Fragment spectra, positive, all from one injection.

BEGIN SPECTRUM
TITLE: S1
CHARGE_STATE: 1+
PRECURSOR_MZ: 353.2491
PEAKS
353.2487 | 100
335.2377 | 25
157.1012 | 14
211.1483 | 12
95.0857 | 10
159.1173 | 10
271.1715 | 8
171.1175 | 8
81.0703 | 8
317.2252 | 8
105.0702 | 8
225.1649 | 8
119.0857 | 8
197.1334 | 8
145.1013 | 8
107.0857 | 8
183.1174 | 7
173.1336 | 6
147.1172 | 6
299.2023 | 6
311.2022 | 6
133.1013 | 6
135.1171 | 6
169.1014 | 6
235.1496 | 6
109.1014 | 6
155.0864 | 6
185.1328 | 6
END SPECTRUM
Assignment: Best ion formula, uncertain: C24H33O2+. It comes off at 3.5 min.
Assigned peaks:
- 353.2487 precursor
- 335.2377 C24H31O+ (loss of H2O)
- 311.2022 C21H27O2+ (loss of C3H6)
- 299.2023 C20H27O2+ (loss of C4H6)
- 235.1496 C18H19+ (loss of C6H14O2)
- 225.1649 C17H21+ (loss of C7H12O2)
- 211.1483 C16H19+ (loss of C8H14O2)
- 197.1334 C15H17+ (loss of C9H16O2)
- 185.1328 C14H17+ (loss of C10H16O2)
- 183.1174 C14H15+ (loss of C10H18O2)
- 173.1336 C13H17+ (loss of C11H16O2)
- 171.1175 C13H15+ (loss of C11H18O2)
- 169.1014 C13H13+ (loss of C11H20O2)
- 159.1173 C12H15+ (loss of C12H18O2)
- 157.1012 C12H13+ (loss of C12H20O2)
- 155.0864 C12H11+ (loss of C12H22O2)
- 147.1172 C11H15+
- 145.1013 C11H13+
- 135.1171 C10H15+
- 133.1013 C10H13+
- 119.0857 C9H11+
- 109.1014 C8H13+
- 107.0857 C8H11+
- 105.0702 C8H9+
- 95.0857 C7H11+
- 81.0703 C6H9+

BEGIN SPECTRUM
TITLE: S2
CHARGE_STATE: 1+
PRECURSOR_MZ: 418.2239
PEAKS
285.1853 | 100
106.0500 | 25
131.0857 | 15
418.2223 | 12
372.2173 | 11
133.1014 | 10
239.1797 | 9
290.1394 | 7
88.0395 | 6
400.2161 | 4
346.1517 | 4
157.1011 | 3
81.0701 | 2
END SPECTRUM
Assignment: The ion is C23H32NO6+. Class: Prenol lipids. It comes off at 3.7 min.
Assigned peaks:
- 418.2223 precursor
- 372.2173 C22H30NO4+ (loss of CH2O2)
- 290.1394 C16H20NO4+ (loss of C7H12O2)
- 285.1853 C19H25O2+ (loss of C4H7NO4)
- 239.1797 C18H23+ (loss of C5H9NO6)
- 133.1014 C10H13+
- 131.0857 C10H11+
- 106.0500 C3H8NO3+
- 88.0395 C3H6NO2+

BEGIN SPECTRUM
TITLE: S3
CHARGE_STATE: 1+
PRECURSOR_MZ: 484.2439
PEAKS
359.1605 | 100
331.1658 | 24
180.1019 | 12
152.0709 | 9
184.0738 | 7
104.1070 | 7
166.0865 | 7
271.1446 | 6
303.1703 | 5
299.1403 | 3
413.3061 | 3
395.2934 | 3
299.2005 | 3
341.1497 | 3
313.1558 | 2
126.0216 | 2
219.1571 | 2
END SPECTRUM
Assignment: C26H34N3O6+; most likely C26H33N3O6 as [M+H]+. No structure assigned. Class: Tetrapyrroles and derivatives. It comes off at 3.5 min.
Assigned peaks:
- 359.1605 C19H23N2O5+ (loss of C7H11NO)
- 331.1658 C18H23N2O4+ (loss of C8H11NO2)
- 303.1703 C17H23N2O3+ (loss of C9H11NO3)
- 271.1446 C16H19N2O2+
- 180.1019 C10H14NO2+
- 166.0865 C9H12NO2+
- 152.0709 C8H10NO2+
- 104.1070 C5H14NO+

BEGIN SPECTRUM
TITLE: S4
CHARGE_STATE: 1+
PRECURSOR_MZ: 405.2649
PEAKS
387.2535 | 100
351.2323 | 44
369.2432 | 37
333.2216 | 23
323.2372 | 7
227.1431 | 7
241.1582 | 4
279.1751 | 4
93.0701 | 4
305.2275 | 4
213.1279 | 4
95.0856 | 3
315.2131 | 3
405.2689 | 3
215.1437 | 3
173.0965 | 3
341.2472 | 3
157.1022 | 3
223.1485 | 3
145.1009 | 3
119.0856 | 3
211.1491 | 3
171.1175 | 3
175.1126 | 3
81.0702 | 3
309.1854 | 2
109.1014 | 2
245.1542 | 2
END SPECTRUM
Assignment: The ion is C24H37O5+. Class: Steroids and steroid derivatives. May be an in-source fragment. It comes off at 3.7 min.
Assigned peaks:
- 405.2689 precursor
- 387.2535 C24H35O4+ (loss of H2O)
- 369.2432 C24H33O3+ (loss of 2 H2O)
- 351.2323 C24H31O2+ (loss of 3 H2O)
- 333.2216 C24H29O+ (loss of H8O4)
- 323.2372 C23H31O+ (loss of CH6O4)
- 241.1582 C17H21O+ (loss of C7H16O4)
- 227.1431 C16H19O+ (loss of C8H18O4)

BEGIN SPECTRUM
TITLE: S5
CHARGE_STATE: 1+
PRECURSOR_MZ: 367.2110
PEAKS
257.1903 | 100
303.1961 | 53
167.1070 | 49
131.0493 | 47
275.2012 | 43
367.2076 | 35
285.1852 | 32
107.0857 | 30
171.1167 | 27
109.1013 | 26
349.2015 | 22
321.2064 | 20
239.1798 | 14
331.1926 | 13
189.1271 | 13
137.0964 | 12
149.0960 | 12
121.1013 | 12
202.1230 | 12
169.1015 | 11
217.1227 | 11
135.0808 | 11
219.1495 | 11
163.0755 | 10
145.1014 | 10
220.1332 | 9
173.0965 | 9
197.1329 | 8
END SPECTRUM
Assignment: The ion is C20H31O6+. It comes off at 3.5 min.
Assigned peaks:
- 367.2076 precursor
- 349.2015 C20H29O5+ (loss of H2O)
- 321.2064 C19H29O4+ (loss of CH2O2)
- 303.1961 C19H27O3+ (loss of CH2O2 + H2O)
- 285.1852 C19H25O2+ (loss of CH6O4)
- 275.2012 C18H27O2+ (loss of C2H4O4)
- 257.1903 C18H25O+ (loss of C2H6O5)
- 239.1798 C18H23+ (loss of C2H8O6)
- 217.1227 C14H17O2+ (loss of C6H14O4)
- 197.1329 C15H17+ (loss of C5H14O6)
- 189.1271 C13H17O+ (loss of C7H14O5)
- 173.0965 C12H13O+ (loss of C8H18O5)
- 171.1167 C13H15+ (loss of C7H16O6)
- 169.1015 C13H13+ (loss of C7H18O6)
- 167.1070 C10H15O2+
- 163.0755 C10H11O2+
- 149.0960 C10H13O+
- 145.1014 C11H13+
- 137.0964 C9H13O+
- 135.0808 C9H11O+
- 131.0493 C9H7O+
- 121.1013 C9H13+
- 109.1013 C8H13+
- 107.0857 C8H11+

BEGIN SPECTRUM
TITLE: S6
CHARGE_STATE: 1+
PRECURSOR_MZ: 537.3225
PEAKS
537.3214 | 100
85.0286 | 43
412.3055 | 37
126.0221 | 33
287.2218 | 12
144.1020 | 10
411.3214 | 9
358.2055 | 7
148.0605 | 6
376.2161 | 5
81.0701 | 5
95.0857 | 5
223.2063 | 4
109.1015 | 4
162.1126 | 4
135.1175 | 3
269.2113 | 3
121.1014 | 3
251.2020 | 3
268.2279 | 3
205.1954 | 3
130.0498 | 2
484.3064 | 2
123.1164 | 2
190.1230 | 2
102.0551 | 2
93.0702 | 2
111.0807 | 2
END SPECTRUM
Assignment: C25H49N2O8S+; most likely C25H48N2O8S as [M+H]+. No structure assigned. Class: Fatty Acyls. It comes off at 3.5 min.
Candidates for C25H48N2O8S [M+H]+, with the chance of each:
- C[N+](C)(C)CC(CC(=O)[O-])OC(=O)CCCCCCCCCCCCCCC(=O)NCCS(=O)(=O)O (in silico) 22%
- something else 78%
Assigned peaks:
- 537.3214 precursor
- 412.3055 C23H42NO5+ (loss of C2H7NO3S)
- 411.3214 C23H43N2O4+ (loss of C2H6O4S)
- 376.2161 C18H34NO5S+ (loss of C7H15NO3)
- 358.2055 C18H32NO4S+ (loss of C7H17NO4)
- 287.2218 C16H31O4+
- 269.2113 C16H29O3+
- 268.2279 C16H30NO2+
- 251.2020 C16H27O2+
- 223.2063 C15H27O+
- 205.1954 C15H25+
- 190.1230 C12H16NO+
- 162.1126 C7H16NO3+
- 148.0605 C5H10NO4+
- 144.1020 C7H14NO2+
- 135.1175 C10H15+
- 130.0498 C5H8NO3+
- 126.0221 C2H8NO3S+
- 123.1164 C9H15+
- 121.1014 C9H13+
- 111.0807 C7H11O+
- 109.1015 C8H13+
- 102.0551 C4H8NO2+
- 95.0857 C7H11+
- 93.0702 C7H9+
- 85.0286 C4H5O2+
- 81.0701 C6H9+

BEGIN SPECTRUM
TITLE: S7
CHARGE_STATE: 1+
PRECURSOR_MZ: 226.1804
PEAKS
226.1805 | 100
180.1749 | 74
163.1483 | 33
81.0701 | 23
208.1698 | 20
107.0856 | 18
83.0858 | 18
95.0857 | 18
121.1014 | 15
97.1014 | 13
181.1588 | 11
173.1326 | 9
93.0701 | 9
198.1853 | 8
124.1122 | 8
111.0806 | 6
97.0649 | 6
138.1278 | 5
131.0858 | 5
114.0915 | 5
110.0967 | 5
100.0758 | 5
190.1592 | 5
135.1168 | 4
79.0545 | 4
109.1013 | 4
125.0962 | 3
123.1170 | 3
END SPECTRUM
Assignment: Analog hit: Brassylic acid | O=C(O)CCCCCCCCCCCC(=O)O | [M+H-H2O]+ | delta -0.9840 | +HN -O. Ion formula C13H24NO2+. Likely change: O replaced by NH (such as acid to amide). The scaffold is a hypothesis. It comes off at 3.7 min.
Assigned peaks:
- 226.1805 precursor
- 208.1698 C13H22NO+ (loss of H2O)
- 190.1592 C13H20N+ (loss of 2 H2O)
- 181.1588 C12H21O+ (loss of CH3NO)
- 180.1749 C12H22N+ (loss of CH2O2)
- 173.1326 C13H17+ (loss of 2 H2O + NH3)
- 163.1483 C12H19+ (loss of CH5NO2)
- 138.1278 C9H16N+ (loss of C4H8O2)
- 135.1168 C10H15+ (loss of C3H9NO2)
- 131.0858 C10H11+ (loss of C3H13NO2)
- 125.0962 C8H13O+ (loss of C5H11NO)
- 124.1122 C8H14N+ (loss of C5H10O2)
- 123.1170 C9H15+ (loss of C4H9NO2)
- 121.1014 C9H13+ (loss of C4H11NO2)
- 114.0915 C6H12NO+ (loss of C7H12O)
- 111.0806 C7H11O+ (loss of C6H13NO)
- 110.0967 C7H12N+ (loss of C6H12O2)
- 109.1013 C8H13+ (loss of C5H11NO2)
- 107.0856 C8H11+ (loss of C5H13NO2)
- 100.0758 C5H10NO+ (loss of C8H14O)
- 97.1014 C7H13+ (loss of C6H11NO2)
- 97.0649 C6H9O+ (loss of C7H15NO)
- 95.0857 C7H11+ (loss of C6H13NO2)
- 93.0701 C7H9+ (loss of C6H15NO2)
- 83.0858 C6H11+ (loss of C7H13NO2)
- 81.0701 C6H9+ (loss of C7H15NO2)
- 79.0545 C6H7+ (loss of C7H17NO2)

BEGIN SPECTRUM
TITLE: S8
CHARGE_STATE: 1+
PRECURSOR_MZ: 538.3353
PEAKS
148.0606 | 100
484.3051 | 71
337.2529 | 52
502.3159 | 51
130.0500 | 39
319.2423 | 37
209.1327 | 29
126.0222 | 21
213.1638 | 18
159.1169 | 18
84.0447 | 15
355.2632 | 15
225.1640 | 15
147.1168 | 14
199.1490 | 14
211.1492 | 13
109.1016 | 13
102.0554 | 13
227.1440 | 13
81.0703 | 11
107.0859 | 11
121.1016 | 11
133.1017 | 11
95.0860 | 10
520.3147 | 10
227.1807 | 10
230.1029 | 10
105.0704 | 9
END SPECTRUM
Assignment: C29H48NO8+; most likely C29H47NO8 as [M+H]+. No structure assigned. Class: Steroids and steroid derivatives. It comes off at 3.7 min.
Assigned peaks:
- 502.3159 C29H44NO6+ (loss of 2 H2O)
- 484.3051 C29H42NO5+ (loss of 3 H2O)
- 355.2632 C24H35O2+ (loss of C5H13NO6)
- 230.1029 C10H16NO5+
- 227.1807 C17H23+
- 227.1440 C16H19O+
- 225.1640 C17H21+
- 213.1638 C16H21+
- 211.1492 C16H19+
- 209.1327 C16H17+
- 199.1490 C15H19+
- 159.1169 C12H15+
- 148.0606 C5H10NO4+
- 147.1168 C11H15+
- 133.1017 C10H13+
- 130.0500 C5H8NO3+
- 121.1016 C9H13+
- 109.1016 C8H13+
- 107.0859 C8H11+
- 105.0704 C8H9+
- 102.0554 C4H8NO2+
- 95.0860 C7H11+
- 84.0447 C4H6NO+
- 81.0703 C6H9+

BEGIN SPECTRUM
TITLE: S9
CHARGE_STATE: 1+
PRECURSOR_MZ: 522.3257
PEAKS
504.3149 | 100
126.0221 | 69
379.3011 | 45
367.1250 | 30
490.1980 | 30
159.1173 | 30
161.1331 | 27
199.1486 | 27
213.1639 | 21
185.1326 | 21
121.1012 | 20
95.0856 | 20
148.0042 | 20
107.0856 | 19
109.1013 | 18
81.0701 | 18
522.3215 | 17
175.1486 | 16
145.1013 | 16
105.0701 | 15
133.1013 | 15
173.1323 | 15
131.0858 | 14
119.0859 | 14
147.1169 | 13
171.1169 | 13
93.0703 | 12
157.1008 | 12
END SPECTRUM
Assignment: The ion is C29H48NO5S+. Class: Steroids and steroid derivatives. It comes off at 3.5 min.
Assigned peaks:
- 522.3215 precursor
- 504.3149 C29H46NO4S+ (loss of H2O)
- 379.3011 C27H39O+ (loss of C2H9NO4S)
- 213.1639 C16H21+
- 199.1486 C15H19+
- 185.1326 C14H17+
- 175.1486 C13H19+
- 173.1323 C13H17+
- 171.1169 C13H15+
- 161.1331 C12H17+
- 159.1173 C12H15+
- 157.1008 C12H13+
- 147.1169 C11H15+
- 145.1013 C11H13+
- 133.1013 C10H13+
- 131.0858 C10H11+
- 126.0221 C2H8NO3S+
- 121.1012 C9H13+
- 119.0859 C9H11+
- 109.1013 C8H13+
- 107.0856 C8H11+
- 105.0701 C8H9+
- 95.0856 C7H11+
- 93.0703 C7H9+
- 81.0701 C6H9+

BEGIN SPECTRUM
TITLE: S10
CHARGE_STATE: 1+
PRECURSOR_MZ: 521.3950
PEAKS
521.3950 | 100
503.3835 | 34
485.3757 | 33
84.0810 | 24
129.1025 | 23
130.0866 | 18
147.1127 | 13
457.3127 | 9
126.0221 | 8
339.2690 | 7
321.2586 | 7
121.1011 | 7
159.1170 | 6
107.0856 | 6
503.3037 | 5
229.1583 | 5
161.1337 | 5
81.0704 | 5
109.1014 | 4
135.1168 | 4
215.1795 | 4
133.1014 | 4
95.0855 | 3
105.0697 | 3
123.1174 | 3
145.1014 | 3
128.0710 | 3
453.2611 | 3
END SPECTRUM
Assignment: C30H53N2O5+; most likely C30H52N2O5 as [M+H]+. No structure assigned. Class: Steroids and steroid derivatives. It comes off at 3.6 min.
Assigned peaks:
- 521.3950 precursor
- 503.3835 C30H51N2O4+ (loss of H2O)
- 485.3757 C30H49N2O3+ (loss of 2 H2O)
- 229.1583 C16H21O+
- 215.1795 C16H23+
- 159.1170 C12H15+
- 147.1127 C6H15N2O2+
- 145.1014 C11H13+
- 135.1168 C10H15+
- 133.1014 C10H13+
- 130.0866 C6H12NO2+
- 129.1025 C6H13N2O+
- 128.0710 C6H10NO2+
- 123.1174 C9H15+
- 121.1011 C9H13+
- 109.1014 C8H13+
- 107.0856 C8H11+
- 105.0697 C8H9+
- 95.0855 C7H11+
- 84.0810 C5H10N+
- 81.0704 C6H9+

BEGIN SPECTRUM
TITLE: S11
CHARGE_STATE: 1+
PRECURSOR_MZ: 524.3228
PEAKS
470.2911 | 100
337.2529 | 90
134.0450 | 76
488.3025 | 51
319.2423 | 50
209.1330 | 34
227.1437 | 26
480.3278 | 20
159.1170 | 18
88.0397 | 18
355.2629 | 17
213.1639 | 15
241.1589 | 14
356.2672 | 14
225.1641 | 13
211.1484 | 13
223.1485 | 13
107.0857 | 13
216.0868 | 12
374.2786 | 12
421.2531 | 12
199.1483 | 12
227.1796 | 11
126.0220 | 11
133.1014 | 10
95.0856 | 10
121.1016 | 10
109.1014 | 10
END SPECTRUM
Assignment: C28H46NO8+; most likely C28H45NO8 as [M+H]+. No structure assigned. Class: Steroids and steroid derivatives. It comes off at 3.6 min.
Assigned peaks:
- 488.3025 C28H42NO6+ (loss of 2 H2O)
- 470.2911 C28H40NO5+ (loss of 3 H2O)
- 355.2629 C24H35O2+ (loss of C4H11NO6)
- 241.1589 C17H21O+
- 227.1796 C17H23+
- 227.1437 C16H19O+
- 225.1641 C17H21+
- 223.1485 C17H19+
- 216.0868 C9H14NO5+
- 213.1639 C16H21+
- 211.1484 C16H19+
- 209.1330 C16H17+
- 199.1483 C15H19+
- 159.1170 C12H15+
- 134.0450 C4H8NO4+
- 133.1014 C10H13+
- 121.1016 C9H13+
- 109.1014 C8H13+
- 107.0857 C8H11+
- 95.0856 C7H11+
- 88.0397 C3H6NO2+

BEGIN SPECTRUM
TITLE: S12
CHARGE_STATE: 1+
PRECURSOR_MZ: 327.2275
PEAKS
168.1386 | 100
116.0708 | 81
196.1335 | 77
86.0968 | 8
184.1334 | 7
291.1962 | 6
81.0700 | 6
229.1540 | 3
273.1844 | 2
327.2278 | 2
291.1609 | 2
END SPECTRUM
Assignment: C17H31N2O4+; most likely C17H30N2O4 as [M+H]+. No structure assigned. It comes off at 3.6 min.
Candidates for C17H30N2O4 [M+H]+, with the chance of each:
- CCCCCC(=O)NC(C(=O)N1CCCC1C(=O)O)C(C)CC (in silico) 7%
- CCC(C)C(NC(=O)CCC(C)C)C(=O)N1CCCC1C(=O)O (in silico) 3%
- something else 90%
Assigned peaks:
- 327.2278 precursor
- 196.1335 C11H18NO2+ (loss of C6H13NO2)
- 184.1334 C10H18NO2+ (loss of C7H13NO2)
- 168.1386 C10H18NO+ (loss of C7H13NO3)
- 116.0708 C5H10NO2+
- 86.0968 C5H12N+
- 81.0700 C6H9+

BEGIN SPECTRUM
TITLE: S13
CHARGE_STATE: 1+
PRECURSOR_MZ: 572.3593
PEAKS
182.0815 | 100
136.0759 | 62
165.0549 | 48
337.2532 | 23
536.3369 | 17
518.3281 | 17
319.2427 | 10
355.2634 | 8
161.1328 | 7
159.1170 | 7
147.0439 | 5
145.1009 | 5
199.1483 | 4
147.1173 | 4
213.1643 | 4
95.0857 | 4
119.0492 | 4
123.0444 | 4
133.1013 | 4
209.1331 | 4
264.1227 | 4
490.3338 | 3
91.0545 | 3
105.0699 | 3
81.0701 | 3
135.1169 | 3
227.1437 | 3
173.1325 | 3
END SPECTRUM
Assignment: C33H50NO7+; most likely C33H49NO7 as [M+H]+. No structure assigned. Class: Steroids and steroid derivatives. It comes off at 3.6 min.
Assigned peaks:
- 536.3369 C33H46NO5+ (loss of 2 H2O)
- 518.3281 C33H44NO4+ (loss of 3 H2O)
- 355.2634 C24H35O2+
- 337.2532 C24H33O+
- 319.2427 C24H31+
- 213.1643 C16H21+
- 199.1483 C15H19+
- 182.0815 C9H12NO3+
- 165.0549 C9H9O3+
- 161.1328 C12H17+
- 159.1170 C12H15+
- 147.1173 C11H15+
- 147.0439 C9H7O2+
- 145.1009 C11H13+
- 136.0759 C8H10NO+
- 95.0857 C7H11+

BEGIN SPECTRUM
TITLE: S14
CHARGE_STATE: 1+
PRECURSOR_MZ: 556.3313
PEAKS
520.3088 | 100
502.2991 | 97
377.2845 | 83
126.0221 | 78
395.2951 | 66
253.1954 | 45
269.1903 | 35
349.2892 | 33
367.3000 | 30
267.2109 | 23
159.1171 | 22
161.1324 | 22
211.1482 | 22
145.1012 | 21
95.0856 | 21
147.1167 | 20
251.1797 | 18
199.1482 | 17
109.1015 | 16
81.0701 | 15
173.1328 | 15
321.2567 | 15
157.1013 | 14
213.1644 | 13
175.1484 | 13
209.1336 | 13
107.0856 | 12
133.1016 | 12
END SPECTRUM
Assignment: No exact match. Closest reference: a known compound, CC(C=CC(=O)NCCS(=O)(=O)O)C1CCC2C3C(O)C(O)C4CC(O)CCC4(C)C3CCC12C ([M+H]+ 514.2833), shifted by +42.0470 (+C3H6). Formula C29H49NO7S, [M+H]+. The link is tentative. It comes off at 3.7 min.
Assigned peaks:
- 520.3088 C29H46NO5S+ (loss of 2 H2O)
- 502.2991 C29H44NO4S+ (loss of 3 H2O)
- 395.2951 C27H39O2+ (loss of C2H11NO5S)
- 377.2845 C27H37O+ (loss of C2H13NO6S)
- 367.3000 C26H39O+ (loss of C3H11NO6S)
- 349.2892 C26H37+
- 269.1903 C19H25O+
- 267.2109 C20H27+
- 253.1954 C19H25+
- 251.1797 C19H23+
- 213.1644 C16H21+
- 211.1482 C16H19+
- 209.1336 C16H17+
- 199.1482 C15H19+
- 175.1484 C13H19+
- 173.1328 C13H17+
- 161.1324 C12H17+
- 159.1171 C12H15+
- 157.1013 C12H13+
- 147.1167 C11H15+
- 145.1012 C11H13+
- 133.1016 C10H13+
- 126.0221 C2H8NO3S+

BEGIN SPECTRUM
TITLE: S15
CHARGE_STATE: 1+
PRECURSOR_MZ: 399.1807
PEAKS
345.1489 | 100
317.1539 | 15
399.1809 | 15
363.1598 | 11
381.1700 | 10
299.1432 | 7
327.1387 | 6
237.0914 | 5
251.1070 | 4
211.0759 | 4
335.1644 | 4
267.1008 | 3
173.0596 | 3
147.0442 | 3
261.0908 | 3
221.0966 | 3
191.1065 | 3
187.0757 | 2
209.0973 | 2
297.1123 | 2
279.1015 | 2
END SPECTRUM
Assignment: The ion is C23H27O6+. It comes off at 3.6 min.
Assigned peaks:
- 399.1809 precursor
- 381.1700 C23H25O5+ (loss of H2O)
- 363.1598 C23H23O4+ (loss of 2 H2O)
- 345.1489 C23H21O3+ (loss of 3 H2O)
- 327.1387 C23H19O2+ (loss of H8O4)
- 317.1539 C22H21O2+ (loss of CH6O4)
- 299.1432 C22H19O+ (loss of CH8O5)
- 237.0914 C16H13O2+ (loss of C7H14O4)

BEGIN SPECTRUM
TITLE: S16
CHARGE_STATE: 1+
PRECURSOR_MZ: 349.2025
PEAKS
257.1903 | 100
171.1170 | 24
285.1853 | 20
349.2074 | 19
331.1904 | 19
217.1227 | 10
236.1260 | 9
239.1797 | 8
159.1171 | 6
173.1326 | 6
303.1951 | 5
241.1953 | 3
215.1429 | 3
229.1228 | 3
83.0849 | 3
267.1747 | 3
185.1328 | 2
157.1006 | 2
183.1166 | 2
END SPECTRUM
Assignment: C20H29O5+; most likely C20H28O5 as [M+H]+. No structure assigned. It comes off at 3.7 min.
Candidates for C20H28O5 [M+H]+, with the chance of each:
- Gibberellin A14, C=C1CC23CC1CCC2C1(C)CCC(O)C(C)(C(=O)O)C1C3C(=O)O 30%
- something else 70%
Assigned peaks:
- 331.1904 C20H27O4+ (loss of H2O)
- 303.1951 C19H27O3+ (loss of CH2O2)
- 285.1853 C19H25O2+ (loss of CH2O2 + H2O)
- 257.1903 C18H25O+ (loss of C2H4O4)
- 239.1797 C18H23+ (loss of C2H6O5)
- 217.1227 C14H17O2+ (loss of C6H12O3)
- 173.1326 C13H17+ (loss of C7H12O5)
- 171.1170 C13H15+ (loss of C7H14O5)
- 159.1171 C12H15+ (loss of C8H14O5)

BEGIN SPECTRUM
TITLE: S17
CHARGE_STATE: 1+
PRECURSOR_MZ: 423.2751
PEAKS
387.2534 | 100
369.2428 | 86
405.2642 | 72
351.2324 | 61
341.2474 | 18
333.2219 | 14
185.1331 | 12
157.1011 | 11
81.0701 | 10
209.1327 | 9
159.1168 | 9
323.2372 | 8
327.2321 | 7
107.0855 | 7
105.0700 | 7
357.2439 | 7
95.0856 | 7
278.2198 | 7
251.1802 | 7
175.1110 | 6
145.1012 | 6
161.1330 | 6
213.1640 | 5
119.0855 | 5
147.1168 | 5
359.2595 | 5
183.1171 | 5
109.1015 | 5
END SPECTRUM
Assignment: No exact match. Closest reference: a known compound, CCC(CO)OC(=O)CCC(C)C1CCC2C3C(=O)CC4CC(O)CCC4(C)C3CC(=O)C12C ([M+H]+ 477.3211), shifted by -54.0470 (-C4H6). That gives C24H38O6 ([M+H]+). The formula is firmer than the structure. It comes off at 3.5 min.
Assigned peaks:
- 405.2642 C24H37O5+ (loss of H2O)
- 387.2534 C24H35O4+ (loss of 2 H2O)
- 369.2428 C24H33O3+ (loss of 3 H2O)
- 351.2324 C24H31O2+ (loss of H8O4)
- 341.2474 C23H33O2+ (loss of CH6O4)
- 333.2219 C24H29O+ (loss of H10O5)
- 323.2372 C23H31O+ (loss of CH8O5)
- 209.1327 C16H17+
- 185.1331 C14H17+
- 183.1171 C14H15+
- 159.1168 C12H15+
- 157.1011 C12H13+
- 147.1168 C11H15+
- 145.1012 C11H13+
- 119.0855 C9H11+
- 107.0855 C8H11+
- 105.0700 C8H9+
- 95.0856 C7H11+

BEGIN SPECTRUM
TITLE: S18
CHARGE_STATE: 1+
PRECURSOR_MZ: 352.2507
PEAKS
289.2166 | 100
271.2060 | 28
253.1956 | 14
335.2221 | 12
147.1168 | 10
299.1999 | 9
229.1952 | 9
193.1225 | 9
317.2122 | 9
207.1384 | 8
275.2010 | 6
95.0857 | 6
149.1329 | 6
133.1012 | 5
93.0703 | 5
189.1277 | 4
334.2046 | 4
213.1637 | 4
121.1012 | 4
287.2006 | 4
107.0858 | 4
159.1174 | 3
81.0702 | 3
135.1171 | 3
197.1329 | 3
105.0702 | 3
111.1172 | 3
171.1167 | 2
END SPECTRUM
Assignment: C20H34NO4+; most likely C20H30O4 as [M+NH4]+. No structure assigned. It comes off at 3.6 min.
Assigned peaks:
- 335.2221 C20H31O4+ (loss of NH3)
- 317.2122 C20H29O3+ (loss of H2O + NH3)
- 299.1999 C20H27O2+ (loss of 2 H2O + NH3)
- 289.2166 C19H29O2+ (loss of CH5NO2)
- 275.2010 C18H27O2+ (loss of C2H7NO2)
- 271.2060 C19H27O+ (loss of CH7NO3)
- 253.1956 C19H25+ (loss of CH9NO4)
- 229.1952 C17H25+ (loss of C3H9NO4)
- 207.1384 C13H19O2+ (loss of C7H15NO2)
- 193.1225 C12H17O2+ (loss of C8H17NO2)
- 189.1277 C13H17O+ (loss of C7H17NO3)
- 149.1329 C11H17+
- 147.1168 C11H15+
- 133.1012 C10H13+
- 121.1012 C9H13+
- 95.0857 C7H11+
- 93.0703 C7H9+

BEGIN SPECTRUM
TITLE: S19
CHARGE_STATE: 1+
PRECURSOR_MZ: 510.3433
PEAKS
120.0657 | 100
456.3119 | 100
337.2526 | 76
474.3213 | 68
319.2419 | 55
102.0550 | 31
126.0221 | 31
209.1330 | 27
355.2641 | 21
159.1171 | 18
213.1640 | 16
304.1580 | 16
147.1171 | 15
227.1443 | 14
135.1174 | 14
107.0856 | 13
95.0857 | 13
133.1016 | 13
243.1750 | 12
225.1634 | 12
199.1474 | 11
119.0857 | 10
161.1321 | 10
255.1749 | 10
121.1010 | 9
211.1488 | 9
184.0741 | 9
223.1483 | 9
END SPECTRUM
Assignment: C28H48NO7+; most likely C28H47NO7 as [M+H]+. No structure assigned. Class: Steroids and steroid derivatives. It comes off at 3.7 min.
Candidates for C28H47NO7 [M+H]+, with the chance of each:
- Thr-bMCA, CC(O)C(NC(=O)CCC(C)C1CCC2C3C(O)C(O)C4CC(O)CCC4(C)C3CCC12C)C(=O)O (in silico) 4%
- Thr-CA, CC(O)C(NC(=O)CCC(C)C1CCC2C3C(O)CC4CC(O)CCC4(C)C3CC(O)C12C)C(=O)O 3%
- CC(CCC(=O)NC(CCO)C(=O)O)C1CCC2C3C(O)C(O)C4CC(O)CCC4(C)C3CCC12C (in silico) 3%
- something else 90%
Assigned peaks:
- 474.3213 C28H44NO5+ (loss of 2 H2O)
- 456.3119 C28H42NO4+ (loss of 3 H2O)
- 255.1749 C18H23O+
- 243.1750 C17H23O+
- 227.1443 C16H19O+
- 225.1634 C17H21+
- 223.1483 C17H19+
- 213.1640 C16H21+
- 211.1488 C16H19+
- 209.1330 C16H17+
- 199.1474 C15H19+
- 161.1321 C12H17+
- 159.1171 C12H15+
- 147.1171 C11H15+
- 135.1174 C10H15+
- 133.1016 C10H13+
- 121.1010 C9H13+
- 120.0657 C4H10NO3+
- 119.0857 C9H11+
- 107.0856 C8H11+
- 102.0550 C4H8NO2+
- 95.0857 C7H11+

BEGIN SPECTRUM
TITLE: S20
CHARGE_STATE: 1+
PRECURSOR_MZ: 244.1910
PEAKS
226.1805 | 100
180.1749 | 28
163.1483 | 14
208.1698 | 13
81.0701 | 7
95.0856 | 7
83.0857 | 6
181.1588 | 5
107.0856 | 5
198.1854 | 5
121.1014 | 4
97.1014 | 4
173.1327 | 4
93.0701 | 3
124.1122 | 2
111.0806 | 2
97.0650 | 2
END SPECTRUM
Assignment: C13H26NO3+; most likely C13H25NO3 as [M+H]+. No structure assigned. Class: Fatty Acyls. It comes off at 3.7 min.
Candidates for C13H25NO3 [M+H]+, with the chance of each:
- 13-amino-13-oxotridecanoic acid, NC(=O)CCCCCCCCCCCC(=O)O (in silico) 21%
- something else 79%
Assigned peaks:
- 226.1805 C13H24NO2+ (loss of H2O)
- 208.1698 C13H22NO+ (loss of 2 H2O)
- 198.1854 C12H24NO+ (loss of CH2O2)
- 181.1588 C12H21O+ (loss of CH5NO2)
- 180.1749 C12H22N+ (loss of CH2O2 + H2O)
- 173.1327 C13H17+ (loss of H9NO3)
- 163.1483 C12H19+ (loss of CH7NO3)
- 121.1014 C9H13+ (loss of C4H13NO3)
- 107.0856 C8H11+ (loss of C5H15NO3)
- 97.1014 C7H13+ (loss of C6H13NO3)
- 95.0856 C7H11+ (loss of C6H15NO3)
- 83.0857 C6H11+ (loss of C7H15NO3)
- 81.0701 C6H9+ (loss of C7H17NO3)

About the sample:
Source: Mus musculus
MS platform: Q Exactive
Material: feces
Dataset: IHCair BSH mouse fecal QE
Tags: mouse, fecal, hypoxia, bile salt hydrolase, bile
Repository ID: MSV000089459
